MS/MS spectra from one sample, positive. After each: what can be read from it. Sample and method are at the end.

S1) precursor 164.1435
164.1434 [999] <C11H18N+ precursor> | 147.9425 [16] | 108.0806 [165] <C7H10N+> | 108.0443 [42] | 91.1054 [15] | 61.9072 [16] | 56.9967 [16]
Result: C11H18N+; most likely C11H17N as [M+H]+. No structure assigned. It comes off at 1.8 min.

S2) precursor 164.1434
164.1434 [999] <C11H18N+ precursor> | 146.0601 [16] | 139.9450 [15] | 134.9197 [16] | 108.1467 [15] | 108.0806 [139] <C7H10N+> | 108.0447 [40] | 82.8828 [14] | 75.9797 [13] | 54.9565 [13]
Result: C11H18N+; most likely C11H17N as [M+H]+. No structure assigned. It comes off at 2.5 min.

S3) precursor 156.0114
156.0117 [97] <C6H6NO2S+ precursor> | 150.9694 [112] | 145.1571 [49] | 126.9601 [54] | 124.8740 [51] | 110.0599 [282] | 108.0442 [999] <C6H6NO+> | 99.9666 [51] | 96.0446 [48] <C5H6NO+> | 92.0493 [440] <C6H6N+> | 78.0341 [87] <C5H4N+> | 68.0493 [153] <C4H6N+> | 65.0385 [124] <C5H5+>
Result: Ion formula C6H6NO2S+; adduct and structure open. It comes off at 5.5 min.

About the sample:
Acquired on: Q Exactive
Study design: Marine mesocosm experiment with a phytoplankton bloom, sampling dissolved organic matter, total organic matter, sea surface microlayer and filters over about six weeks. Runs are dated daily, so the design is a time course across sample types.
Run type: blank
Dataset: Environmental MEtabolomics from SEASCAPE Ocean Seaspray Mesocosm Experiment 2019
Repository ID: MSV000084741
